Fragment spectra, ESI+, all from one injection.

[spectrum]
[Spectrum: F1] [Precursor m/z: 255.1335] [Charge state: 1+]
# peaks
m/z 55.0545; abundance 0.08; id C4H7+
m/z 70.0651; abundance 0.07; id C4H8N+
m/z 82.0652; abundance 0.06; id C5H8N+
m/z 84.0807; abundance 0.24; id C5H10N+
m/z 101.0593; abundance 0.26; id C5H9O2+
m/z 110.0712; abundance 0.07
m/z 151.0625; abundance 0.08; id C8H9NO2+•
m/z 153.0657; abundance 0.06; id C7H9N2O2+
m/z 155.0810; abundance 0.09; id C7H11N2O2+
m/z 156.0760; abundance 0.08
m/z 192.0649; abundance 0.07; id C10H10NO3+ (C2H9NO lost)
m/z 195.1133; abundance 0.10; id C10H15N2O2+ (C2H4O2 lost)
m/z 237.1236; abundance 0.09; id C12H17N2O3+ (H2O lost)
m/z 255.1344; abundance 1.00; id precursor
Result: Composition C12H19N2O4+; not identified further. Confidence 0.98. Eluted at 27 s.

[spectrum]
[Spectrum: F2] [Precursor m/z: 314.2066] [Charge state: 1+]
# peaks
m/z 84.0809; abundance 0.07; id C5H10N+
m/z 110.0710; abundance 0.31; id C5H8N3+
m/z 112.0864; abundance 0.07; id C5H10N3+
m/z 126.9716; abundance 0.06
m/z 151.1236; abundance 0.06; id C9H15N2+
m/z 156.0764; abundance 0.25; id C6H10N3O2+
m/z 206.9612; abundance 0.07
m/z 209.9342; abundance 0.08
m/z 225.0973; abundance 0.07
m/z 268.2018; abundance 0.15; id C14H26N3O2+ (CH2O2 lost)
m/z 314.2059; abundance 1.00; id precursor
Result: Composition C15H28N3O4+; not identified further. Confidence 0.98. Eluted at 60 s.
Chance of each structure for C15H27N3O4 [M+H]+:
15% CCCCCC(O)C(CCO)n1cnc(CC(N)C(=O)O)c1 (in silico)
85% none of these

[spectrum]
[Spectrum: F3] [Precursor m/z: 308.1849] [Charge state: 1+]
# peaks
m/z 55.0546; abundance 0.05; id C4H7+
m/z 75.9020; abundance 0.03
m/z 83.0493; abundance 0.03; id C5H7O+
m/z 84.0805; abundance 0.03; id C5H10N+
m/z 101.0594; abundance 0.14; id C5H9O2+
m/z 122.0964; abundance 0.05; id C8H12N+
m/z 125.8963; abundance 0.03
m/z 136.0461; abundance 0.03
m/z 182.1174; abundance 0.16; id C10H16NO2+
m/z 190.1226; abundance 0.24; id C12H16NO+
m/z 208.1331; abundance 0.26; id C12H18NO2+
m/z 308.1849; abundance 1.00; id precursor
Result: Composition C17H26NO4+; not identified further. Confidence 0.98. Eluted at 155 s.

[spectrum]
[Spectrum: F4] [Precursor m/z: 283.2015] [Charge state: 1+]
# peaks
m/z 59.0591; abundance 0.05
m/z 66.0780; abundance 0.05
m/z 82.0651; abundance 1.00; id C5H8N+
m/z 84.0807; abundance 0.98; id C5H10N+
m/z 98.0599; abundance 0.07; id C5H8NO+
m/z 130.0860; abundance 0.11; id C6H12NO2+
m/z 219.1857; abundance 0.26; id C14H23N2+ (CH2O2 + H2O lost)
m/z 237.1958; abundance 0.50; id C14H25N2O+ (CH2O2 lost)
m/z 249.8381; abundance 0.06
m/z 283.2013; abundance 0.53; id precursor
Result: Composition C15H27N2O3+; not identified further. Class: Carboxylic acids and derivatives. Confidence 0.96. Eluted at 157 s.

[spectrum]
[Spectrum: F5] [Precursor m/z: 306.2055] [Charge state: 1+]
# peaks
m/z 55.0547; abundance 0.07; id C4H7+
m/z 61.8968; abundance 0.02
m/z 97.0237; abundance 0.02
m/z 101.0595; abundance 0.04; id C5H9O2+
m/z 152.8746; abundance 0.02
m/z 164.0702; abundance 0.02; id C9H10NO2+
m/z 190.8801; abundance 0.02
m/z 206.1536; abundance 0.24; id C13H20NO+
m/z 220.1336; abundance 0.04; id C13H18NO2+ (C5H10O lost)
m/z 222.1116; abundance 0.07; id C12H16NO3+ (C6H12 lost)
m/z 232.0580; abundance 0.02
m/z 306.2055; abundance 1.00; id precursor
Result: Composition C18H28NO3+; not identified further. Confidence 0.97. Eluted at 181 s.

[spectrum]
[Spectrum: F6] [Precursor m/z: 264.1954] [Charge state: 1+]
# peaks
m/z 50.9751; abundance 0.03
m/z 55.0546; abundance 0.13; id C4H7+
m/z 81.0700; abundance 0.03; id C6H9+
m/z 101.0596; abundance 0.14; id C5H9O2+
m/z 141.0228; abundance 0.04
m/z 164.1430; abundance 0.60; id C11H18N+
m/z 220.8674; abundance 0.04
m/z 247.0757; abundance 0.04
m/z 264.1951; abundance 1.00; id precursor
Result: Composition C16H26NO2+; not identified further. Confidence 0.99. Eluted at 191 s.

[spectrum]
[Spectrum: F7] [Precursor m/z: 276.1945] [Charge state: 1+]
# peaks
m/z 55.0547; abundance 0.09; id C4H7+
m/z 83.0491; abundance 0.02; id C5H7O+
m/z 95.0854; abundance 0.02; id C7H11+
m/z 101.0596; abundance 0.11; id C5H9O2+
m/z 114.0046; abundance 0.02
m/z 176.1430; abundance 0.50; id C12H18N+
m/z 224.1658; abundance 0.02
m/z 276.1950; abundance 1.00; id precursor
Result: Composition C17H26NO2+; not identified further. Confidence 0.99. Eluted at 213 s.

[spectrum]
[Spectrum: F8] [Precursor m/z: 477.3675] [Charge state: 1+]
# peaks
m/z 72.0809; abundance 0.28; id C4H10N+
m/z 88.0877; abundance 0.07
m/z 95.0850; abundance 0.07; id C7H11+
m/z 126.0914; abundance 0.08; id C7H12NO+
m/z 289.7722; abundance 0.08
m/z 304.9695; abundance 0.08
m/z 423.3583; abundance 0.07; id C25H47N2O3+ (C3H2O lost)
m/z 460.3418; abundance 0.17; id C28H46NO4+ (NH3 lost)
m/z 477.3681; abundance 1.00; id precursor
Result: Composition C28H49N2O4+; not identified further. Class: Steroids and steroid derivatives. Confidence 0.99. Eluted at 228 s.

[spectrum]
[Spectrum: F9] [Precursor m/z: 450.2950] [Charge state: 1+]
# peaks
m/z 110.0710; abundance 0.46; id C5H8N3+
m/z 156.0765; abundance 0.14; id C6H10N3O2+
m/z 353.4331; abundance 0.08
m/z 404.2868; abundance 0.12
m/z 450.2933; abundance 1.00; id precursor
Result: C24H40N3O5+; most likely C24H39N3O5 as [M+H]+. No structure assigned. Class: Carboxylic acids and derivatives. Confidence 0.98. Eluted at 236 s.

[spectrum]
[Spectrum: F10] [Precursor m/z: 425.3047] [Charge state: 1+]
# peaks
m/z 95.0854; abundance 0.31; id C7H11+
m/z 105.0697; abundance 0.13; id C8H9+
m/z 107.0852; abundance 0.22; id C8H11+
m/z 119.0853; abundance 0.34; id C9H11+
m/z 121.1009; abundance 0.13; id C9H13+
m/z 133.1007; abundance 0.28; id C10H13+
m/z 145.1011; abundance 0.14; id C11H13+
m/z 147.1173; abundance 0.13; id C11H15+
m/z 159.1167; abundance 0.40; id C12H15+
m/z 161.1319; abundance 0.31; id C12H17+
m/z 173.1323; abundance 1.00; id C13H17+
m/z 175.1479; abundance 0.14; id C13H19+
m/z 189.1633; abundance 0.12; id C14H21+
m/z 425.3037; abundance 0.51; id precursor
Result: Composition C28H41O3+; not identified further. Confidence 1.00. Eluted at 251 s.

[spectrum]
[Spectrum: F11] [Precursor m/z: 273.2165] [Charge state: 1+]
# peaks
m/z 59.0607; abundance 0.18; id C2H7N2+
m/z 81.0700; abundance 0.04; id C6H9+
m/z 88.0391; abundance 0.27; id C3H6NO2+
m/z 95.0854; abundance 0.14; id C7H11+
m/z 105.0656; abundance 0.59; id C3H9N2O2+
m/z 109.1010; abundance 0.07; id C8H13+
m/z 210.1851; abundance 0.13; id C13H24NO+ (CH5NO2 lost)
m/z 227.2120; abundance 0.10; id C13H27N2O+ (CH2O2 lost)
m/z 255.2075; abundance 0.10
m/z 256.1902; abundance 1.00; id C14H26NO3+ (NH3 lost)
m/z 257.1934; abundance 0.09
m/z 273.2174; abundance 0.23; id precursor
Result: C14H29N2O3+; most likely C14H28N2O3 as [M+H]+. No structure assigned. Class: Carboxylic acids and derivatives. Confidence 0.99. Eluted at 260 s.

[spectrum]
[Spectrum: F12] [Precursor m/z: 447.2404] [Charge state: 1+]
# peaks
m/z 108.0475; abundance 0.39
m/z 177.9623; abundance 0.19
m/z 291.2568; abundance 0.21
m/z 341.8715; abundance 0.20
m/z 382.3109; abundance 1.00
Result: Unassigned. Eluted at 264 s.

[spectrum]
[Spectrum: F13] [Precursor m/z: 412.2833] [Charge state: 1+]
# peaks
m/z 76.0393; abundance 0.63; id C2H6NO2+
m/z 95.0853; abundance 0.25; id C7H11+
m/z 145.1007; abundance 0.26; id C11H13+
m/z 157.1008; abundance 0.29; id C12H13+
m/z 158.0811; abundance 0.32; id C7H12NO3+
m/z 159.1165; abundance 0.30; id C12H15+
m/z 199.1478; abundance 0.25; id C15H19+
m/z 209.1327; abundance 0.49; id C16H17+
m/z 213.1631; abundance 0.34; id C16H21+
m/z 227.1416; abundance 0.37; id C16H19O+
m/z 227.1786; abundance 0.25; id C17H23+
m/z 319.2403; abundance 0.52; id C24H31+ (C2H7NO3 lost)
m/z 337.2518; abundance 1.00; id C24H33O+ (C2H5NO2 lost)
m/z 412.2839; abundance 0.74; id precursor
Result: C26H38NO3+; most likely C26H41NO5 as [M+H-2H2O]+. No structure assigned. Class: Steroids and steroid derivatives. Confidence 0.89. Eluted at 270 s.

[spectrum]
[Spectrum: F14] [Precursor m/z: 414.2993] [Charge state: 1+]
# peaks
m/z 76.0393; abundance 0.70; id C2H6NO2+
m/z 81.0699; abundance 0.61; id C6H9+
m/z 95.0853; abundance 0.32; id C7H11+
m/z 107.0853; abundance 0.31; id C8H11+
m/z 109.1010; abundance 0.31; id C8H13+
m/z 147.1165; abundance 0.42; id C11H15+
m/z 158.0809; abundance 0.41; id C7H12NO3+
m/z 161.1322; abundance 0.55; id C12H17+
m/z 175.1481; abundance 0.37; id C13H19+
m/z 201.1634; abundance 0.48; id C15H21+
m/z 215.1789; abundance 0.31; id C16H23+
m/z 321.2567; abundance 0.43; id C24H33+ (C2H7NO3 lost)
m/z 339.2679; abundance 0.53; id C24H35O+ (C2H5NO2 lost)
m/z 414.3001; abundance 1.00; id precursor
Result: Composition C26H40NO3+; not identified further. Class: Steroids and steroid derivatives. Confidence 1.00. Eluted at 274 s.

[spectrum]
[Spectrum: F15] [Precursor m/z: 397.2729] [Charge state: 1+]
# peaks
m/z 93.0694; abundance 0.04; id C7H9+
m/z 105.0696; abundance 0.08; id C8H9+
m/z 107.0855; abundance 0.08; id C8H11+
m/z 119.0853; abundance 0.05; id C9H11+
m/z 131.0857; abundance 0.08; id C10H11+
m/z 133.1014; abundance 0.08; id C10H13+
m/z 135.1165; abundance 0.06; id C10H15+
m/z 145.1013; abundance 0.06; id C11H13+
m/z 157.1001; abundance 0.04; id C12H13+
m/z 159.1165; abundance 1.00; id C12H15+
m/z 161.1323; abundance 0.18; id C12H17+
m/z 173.1321; abundance 0.28; id C13H17+
m/z 341.9923; abundance 0.04
m/z 397.2721; abundance 0.53; id precursor
Result: Tentative composition C26H37O3+. Confidence 0.58. Eluted at 288 s.

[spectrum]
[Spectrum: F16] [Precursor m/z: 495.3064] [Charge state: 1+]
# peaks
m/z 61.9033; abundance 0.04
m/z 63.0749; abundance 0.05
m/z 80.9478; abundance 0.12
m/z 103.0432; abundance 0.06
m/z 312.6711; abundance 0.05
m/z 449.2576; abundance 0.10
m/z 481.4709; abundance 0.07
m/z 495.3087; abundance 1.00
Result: No annotation. Eluted at 305 s.

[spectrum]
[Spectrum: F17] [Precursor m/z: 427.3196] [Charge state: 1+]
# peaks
m/z 95.0854; abundance 0.32; id C7H11+
m/z 107.0852; abundance 0.56; id C8H11+
m/z 109.1009; abundance 0.65; id C8H13+
m/z 119.0851; abundance 0.38; id C9H11+
m/z 121.1004; abundance 0.34; id C9H13+
m/z 133.1008; abundance 0.46; id C10H13+
m/z 135.1163; abundance 0.46; id C10H15+
m/z 145.1006; abundance 0.32; id C11H13+
m/z 147.1165; abundance 0.32; id C11H15+
m/z 149.0957; abundance 1.00; id C10H13O+
m/z 149.1328; abundance 0.36; id C11H17+
m/z 173.1322; abundance 0.31; id C13H17+
m/z 217.1584; abundance 0.31; id C15H21O+
m/z 427.3192; abundance 0.34; id precursor
Result: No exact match. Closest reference: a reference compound, COC(=O)C1(C)CCC2(C)CCC3(C)C(=C2C1)CC(=O)C1C2(C)CCC(O)C(C)(C)C2CCC13C ([M+H]+ 485.3625), shifted by -58.0419 (-C3H6O). 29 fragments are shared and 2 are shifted. That gives C28H42O3 ([M+H]+). Treat the relationship as a lead only. Eluted at 315 s.

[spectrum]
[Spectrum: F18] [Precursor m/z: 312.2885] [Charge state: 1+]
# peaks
m/z 60.0448; abundance 0.58; id C2H6NO+
m/z 67.0546; abundance 0.17; id C5H7+
m/z 69.0700; abundance 0.05; id C5H9+
m/z 81.0700; abundance 0.19; id C6H9+
m/z 83.0856; abundance 0.14; id C6H11+
m/z 95.0853; abundance 0.26; id C7H11+
m/z 97.1010; abundance 0.05; id C7H13+
m/z 109.1011; abundance 0.14; id C8H13+
m/z 248.8984; abundance 0.03
m/z 252.2677; abundance 0.29; id C17H34N+ (C2H4O2 lost)
m/z 266.9105; abundance 0.04
m/z 270.2784; abundance 0.15; id C17H36NO+ (C2H2O lost)
m/z 294.2779; abundance 0.16; id C19H36NO+ (H2O lost)
m/z 312.2887; abundance 1.00; id precursor
Result: Composition C19H38NO2+; not identified further. Confidence 0.99. Eluted at 399 s.

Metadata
Species: Rattus
Acquired on: Q Exactive
Preparation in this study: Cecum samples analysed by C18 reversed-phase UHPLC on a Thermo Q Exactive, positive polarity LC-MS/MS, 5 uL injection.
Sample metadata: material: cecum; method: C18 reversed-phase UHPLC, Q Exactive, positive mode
Data set: SEED - Rat Cecum
